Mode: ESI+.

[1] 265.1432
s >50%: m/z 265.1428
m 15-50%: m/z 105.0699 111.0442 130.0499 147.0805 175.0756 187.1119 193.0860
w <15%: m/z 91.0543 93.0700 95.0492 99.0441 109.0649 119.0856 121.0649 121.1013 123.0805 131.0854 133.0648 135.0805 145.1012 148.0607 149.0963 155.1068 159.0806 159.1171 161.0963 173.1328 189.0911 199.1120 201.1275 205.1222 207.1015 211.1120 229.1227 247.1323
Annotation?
The ion is C15H21O4+. Confidence 1.00. RT 2.1 min.

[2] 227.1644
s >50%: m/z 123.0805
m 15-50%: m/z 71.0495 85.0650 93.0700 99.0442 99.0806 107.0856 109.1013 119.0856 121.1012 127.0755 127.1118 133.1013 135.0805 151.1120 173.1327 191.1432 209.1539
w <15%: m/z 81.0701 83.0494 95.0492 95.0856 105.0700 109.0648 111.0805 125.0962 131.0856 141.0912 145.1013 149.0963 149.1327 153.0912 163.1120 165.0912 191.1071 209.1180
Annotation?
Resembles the [M+H]+ spectrum of 7-methylidene-10-oxo-4-propan-2-ylundec-5-enoic acid (C=C(C=CC(CCC(=O)O)C(C)C)CCC(C)=O, m/z 253.1798); the precursor differs by -C2H2. Ion C13H23O3+, neutral C13H22O3. The formula is firmer than the structure. RT 2.3 min.

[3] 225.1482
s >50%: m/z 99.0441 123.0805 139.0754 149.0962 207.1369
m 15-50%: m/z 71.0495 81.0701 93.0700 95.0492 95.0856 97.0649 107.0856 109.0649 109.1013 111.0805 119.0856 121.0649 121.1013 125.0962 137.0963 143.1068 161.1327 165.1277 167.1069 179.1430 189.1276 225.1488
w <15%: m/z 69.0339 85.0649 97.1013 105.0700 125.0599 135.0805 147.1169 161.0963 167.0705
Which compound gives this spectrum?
The ion is C13H21O3+. Confidence 1.00. RT 2.1 min.

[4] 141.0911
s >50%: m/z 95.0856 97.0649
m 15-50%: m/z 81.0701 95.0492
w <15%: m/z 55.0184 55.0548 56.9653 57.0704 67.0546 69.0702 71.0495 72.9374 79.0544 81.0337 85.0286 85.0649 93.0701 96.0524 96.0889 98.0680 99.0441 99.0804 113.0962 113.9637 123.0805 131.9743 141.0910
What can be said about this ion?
The ion is C8H13O2+. Confidence 0.99. RT 2.2 min.

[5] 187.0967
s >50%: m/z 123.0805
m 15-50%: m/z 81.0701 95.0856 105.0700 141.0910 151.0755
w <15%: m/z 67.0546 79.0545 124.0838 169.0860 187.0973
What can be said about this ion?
The ion is C9H15O4+. Confidence 1.00. RT 2.0 min.

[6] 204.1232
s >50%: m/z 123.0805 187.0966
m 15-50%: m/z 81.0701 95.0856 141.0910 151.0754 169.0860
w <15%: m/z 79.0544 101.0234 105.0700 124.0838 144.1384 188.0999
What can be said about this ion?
The ion is C9H18NO4+. Confidence 1.00. RT 2.1 min.

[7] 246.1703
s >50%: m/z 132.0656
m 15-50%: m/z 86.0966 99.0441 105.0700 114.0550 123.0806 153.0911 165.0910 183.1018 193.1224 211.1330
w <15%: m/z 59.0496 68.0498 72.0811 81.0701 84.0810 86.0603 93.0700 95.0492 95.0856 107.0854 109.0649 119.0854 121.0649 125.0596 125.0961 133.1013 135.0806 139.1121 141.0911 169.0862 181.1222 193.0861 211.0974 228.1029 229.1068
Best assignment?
The ion is C12H24NO4+. Confidence 0.98. RT 2.0 min.

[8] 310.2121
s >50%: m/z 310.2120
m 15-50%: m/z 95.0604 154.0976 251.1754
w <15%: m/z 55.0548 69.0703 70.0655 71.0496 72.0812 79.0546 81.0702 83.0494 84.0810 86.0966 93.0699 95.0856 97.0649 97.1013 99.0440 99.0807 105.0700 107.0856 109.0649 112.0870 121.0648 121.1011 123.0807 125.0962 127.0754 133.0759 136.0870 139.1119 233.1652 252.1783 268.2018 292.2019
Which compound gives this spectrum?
Likely formula C16H27N3O3 ([M+H]+, ion C16H28N3O3+). Confidence 0.75. RT 2.1 min.

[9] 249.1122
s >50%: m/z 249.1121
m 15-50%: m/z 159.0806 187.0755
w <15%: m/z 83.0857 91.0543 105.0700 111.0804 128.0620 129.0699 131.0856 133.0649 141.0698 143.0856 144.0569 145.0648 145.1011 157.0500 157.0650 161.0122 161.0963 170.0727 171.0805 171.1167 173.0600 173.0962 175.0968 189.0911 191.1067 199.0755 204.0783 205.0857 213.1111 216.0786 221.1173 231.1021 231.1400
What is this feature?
The ion is C14H17O4+. Confidence 1.00. RT 2.3 min.

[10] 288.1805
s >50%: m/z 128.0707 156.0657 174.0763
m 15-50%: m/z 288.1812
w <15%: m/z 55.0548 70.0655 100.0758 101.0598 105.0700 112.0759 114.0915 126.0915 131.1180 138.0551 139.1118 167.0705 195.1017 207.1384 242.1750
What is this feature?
Likely formula C14H25NO5 ([M+H]+, ion C14H26NO5+). Confidence 0.89. RT 2.3 min.

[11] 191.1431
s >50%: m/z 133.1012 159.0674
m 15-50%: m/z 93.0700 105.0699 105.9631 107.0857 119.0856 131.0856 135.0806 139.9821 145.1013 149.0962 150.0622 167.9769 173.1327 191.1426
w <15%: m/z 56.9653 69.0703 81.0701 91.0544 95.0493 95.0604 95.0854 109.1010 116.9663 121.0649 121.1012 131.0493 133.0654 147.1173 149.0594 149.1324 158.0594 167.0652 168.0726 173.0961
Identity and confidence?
The ion is C13H19O+. Confidence 1.00. RT 2.1 min.

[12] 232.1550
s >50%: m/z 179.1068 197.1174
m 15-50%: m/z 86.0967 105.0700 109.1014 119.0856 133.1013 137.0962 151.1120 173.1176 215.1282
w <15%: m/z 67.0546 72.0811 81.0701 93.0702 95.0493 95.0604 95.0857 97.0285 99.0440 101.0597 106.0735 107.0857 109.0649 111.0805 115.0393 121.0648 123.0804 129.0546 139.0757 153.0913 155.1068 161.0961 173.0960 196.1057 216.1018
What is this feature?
Likely formula C11H18O4 ([M+NH4]+, ion C11H22NO4+). Confidence 0.98. RT 2.0 min.

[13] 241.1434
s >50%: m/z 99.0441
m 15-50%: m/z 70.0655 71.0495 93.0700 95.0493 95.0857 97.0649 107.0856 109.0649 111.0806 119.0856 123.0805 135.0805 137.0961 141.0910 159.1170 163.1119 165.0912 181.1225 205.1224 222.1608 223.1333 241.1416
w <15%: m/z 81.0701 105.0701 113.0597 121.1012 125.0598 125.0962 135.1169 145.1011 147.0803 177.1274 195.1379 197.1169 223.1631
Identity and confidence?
Ion C13H21O4+; neutral C13H20O4, RDBE 4; structure open. RT 2.2 min.

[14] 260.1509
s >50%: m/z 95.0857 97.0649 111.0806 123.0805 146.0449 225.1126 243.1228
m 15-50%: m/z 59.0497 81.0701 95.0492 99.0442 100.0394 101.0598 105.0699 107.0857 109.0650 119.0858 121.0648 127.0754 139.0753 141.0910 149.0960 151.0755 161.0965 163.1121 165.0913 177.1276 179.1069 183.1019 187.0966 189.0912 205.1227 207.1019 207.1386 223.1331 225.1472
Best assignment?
The ion is C12H22NO5+. Confidence 0.99. RT 2.0 min.

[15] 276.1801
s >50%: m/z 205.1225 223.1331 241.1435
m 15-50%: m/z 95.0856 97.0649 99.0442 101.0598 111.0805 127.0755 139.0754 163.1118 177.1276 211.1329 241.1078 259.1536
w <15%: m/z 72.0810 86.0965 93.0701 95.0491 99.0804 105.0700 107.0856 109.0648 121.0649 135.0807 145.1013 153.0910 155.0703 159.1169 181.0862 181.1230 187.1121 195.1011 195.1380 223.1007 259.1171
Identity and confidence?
Likely formula C13H22O5 ([M+NH4]+, ion C13H26NO5+). Confidence 0.98. RT 2.0 min.

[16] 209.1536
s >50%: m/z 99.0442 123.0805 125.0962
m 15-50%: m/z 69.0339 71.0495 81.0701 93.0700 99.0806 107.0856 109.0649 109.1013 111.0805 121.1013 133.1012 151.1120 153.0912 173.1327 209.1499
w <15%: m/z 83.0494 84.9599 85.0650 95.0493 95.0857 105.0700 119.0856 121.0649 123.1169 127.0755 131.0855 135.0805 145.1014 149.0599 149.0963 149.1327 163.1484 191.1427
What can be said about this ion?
The ion is C13H21O2+. Confidence 1.00. RT 2.3 min.

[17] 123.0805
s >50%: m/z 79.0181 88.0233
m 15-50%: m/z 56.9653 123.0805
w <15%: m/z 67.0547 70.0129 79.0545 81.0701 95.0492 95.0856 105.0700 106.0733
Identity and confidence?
Likely formula C8H10O ([M+H]+, ion C8H11O+). Confidence 0.98. RT 2.0 min.

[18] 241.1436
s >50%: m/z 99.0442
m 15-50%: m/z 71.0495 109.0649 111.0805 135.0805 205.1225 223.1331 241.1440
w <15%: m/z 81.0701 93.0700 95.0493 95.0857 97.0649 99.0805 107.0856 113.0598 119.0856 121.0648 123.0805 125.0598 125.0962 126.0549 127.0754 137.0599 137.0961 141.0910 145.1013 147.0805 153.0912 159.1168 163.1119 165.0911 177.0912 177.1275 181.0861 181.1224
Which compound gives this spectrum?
The ion is C13H21O4+. Confidence 0.99. RT 2.1 min.

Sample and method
Source: Homo sapiens
MS platform: Q Exactive
Sample: method: C18 positive ESI, Q Exactive; clinical group: healthy; material: vagina; extract: ethanol-water (9:1)
Data set: Amerindians UrbanizationGradient
Tags: feces, urine, skin, urban
